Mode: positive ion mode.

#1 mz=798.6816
{"data": [[184.0729,0.16,"C9H12O4+•"],[250.2511,0.09],[264.2679,0.12,"C18H34N+"],[391.2837,0.15,"C24H39O4+"],[600.5992,0.06],[600.6186,0.05],[618.6205,0.44,"C41H80NO2+"],[636.6233,0.05],[738.5816,0.06],[738.6128,0.05],[739.5612,0.18],[780.5771,0.04],[780.6714,1.00,"C47H90NO7+"],[781.5555,0.05]]}
ID: Likely formula C47H91NO8 ([M+H]+, ion C47H92NO8+). (p = 0.94). It comes off at 8.2 min.

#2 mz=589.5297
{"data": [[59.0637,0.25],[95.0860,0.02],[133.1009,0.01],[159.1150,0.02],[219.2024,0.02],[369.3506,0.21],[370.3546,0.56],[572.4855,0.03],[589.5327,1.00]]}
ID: Composition C37H69N2O3+; not identified further. Another ion of the same compound would help confirm this. (p = 0.96). It comes off at 8.2 min.

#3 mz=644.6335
{"data": [[177.1093,0.01],[252.2763,0.01],[264.2702,0.10,"C18H34N+"],[266.2874,0.01],[278.2851,0.09,"C19H36N+"],[280.3010,0.01,"C19H38N+"],[282.2819,0.02,"C18H36NO+"],[296.2974,0.01,"C19H38NO+"],[459.2885,0.03],[614.6241,0.02,"C42H80NO+"],[626.6302,0.06],[627.4378,0.01],[627.4710,0.01],[644.6367,1.00,"C43H82NO2+ precursor"]]}
ID: Composition C43H82NO2+; not identified further. (p = 0.99). It comes off at 8.6 min.

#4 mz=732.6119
{"data": [[184.0734,0.04],[433.3270,0.06,"C25H46NaO4+"],[435.3440,0.17,"C25H48NaO4+"],[437.3615,0.11],[461.3603,0.05,"C27H50NaO4+"],[487.3795,0.02,"C29H52NaO4+"],[543.4407,0.01,"C33H60NaO4+"],[545.4574,0.02,"C33H62NaO4+"],[571.4692,0.01,"C35H64NaO4+"],[573.4861,0.09,"C35H66NaO4+"],[599.5044,0.11,"C37H68NaO4+"],[697.5724,0.02],[715.5874,0.07,"C43H80NaO6+"],[732.6094,1.00,"C43H83NNaO6+ precursor"]]}
ID: Best formula C43H83NO6 as [M+Na]+; not identified further. It comes off at 8.7 min.

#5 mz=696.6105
{"data": [[369.3510,0.18,"C27H45+"],[397.3300,0.20,"C24H45O4+"],[409.3304,0.06,"C25H45O4+"],[411.3470,0.05,"C25H47O4+"],[423.3459,0.23,"C26H47O4+"],[425.3616,0.05,"C26H49O4+"],[437.3624,0.08,"C27H49O4+"],[439.3778,0.04,"C27H51O4+"],[451.3779,0.05,"C28H51O4+"],[563.5020,0.13,"C36H67O4+"],[577.5175,0.13,"C37H69O4+"],[581.5416,0.12],[678.6763,0.06],[696.6105,1.00,"C42H82NO6+ precursor"]]}
ID: Composition C42H82NO6+; not identified further. Class: Glycerolipids. (p = 0.93). It comes off at 9.0 min.

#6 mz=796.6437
{"data": [[161.1325,0.05,"C12H17+"],[261.2214,0.02],[499.3777,0.07,"C32H51O4+"],[501.3932,0.15,"C32H53O4+"],[523.3774,0.17,"C34H51O4+"],[525.3929,0.11,"C34H53O4+"],[527.4082,0.02],[573.4870,0.68,"C37H65O4+"],[779.6167,0.04,"C50H83O6+"],[796.6424,1.00,"C50H86NO6+ precursor"]]}
ID: Best ion formula, uncertain: C50H86NO6+. It comes off at 9.0 min.

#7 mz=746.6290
{"data": [[88.0773,0.04],[88.1137,0.03],[161.1322,0.05,"C12H17+"],[473.3629,0.24,"C30H49O4+"],[501.3935,0.21,"C32H53O4+"],[523.4721,0.80,"C33H63O4+"],[680.6184,0.02],[746.6276,1.00,"C46H84NO6+ precursor"]]}
ID: Best ion formula, uncertain: C46H84NO6+. It comes off at 9.2 min.

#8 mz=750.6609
{"data": [[451.3784,0.07,"C28H51O4+"],[453.3954,0.07,"C28H53O4+"],[477.3942,0.19,"C30H53O4+"],[479.4103,0.10,"C30H55O4+"],[491.4071,0.03],[493.4254,0.06,"C31H57O4+"],[505.4234,0.05,"C32H57O4+"],[521.4555,0.07,"C33H61O4+"],[549.4871,0.52,"C35H65O4+"],[561.4893,0.03,"C36H65O4+"],[563.5040,0.03,"C36H67O4+"],[575.5034,0.03,"C37H67O4+"],[577.5239,0.04,"C37H69O4+"],[750.6598,1.00,"C46H88NO6+ precursor"]]}
ID: triacylglycerol; TG 43:2; C46H84O6; [M+NH4]+. It comes off at 9.4 min.

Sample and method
Source: Homo sapiens
This injection: clinical group: scleroderma, low risk of PAH; treatment: rest; material: plasma; method: reversed-phase LC-MS, positive mode, QTOF
Project: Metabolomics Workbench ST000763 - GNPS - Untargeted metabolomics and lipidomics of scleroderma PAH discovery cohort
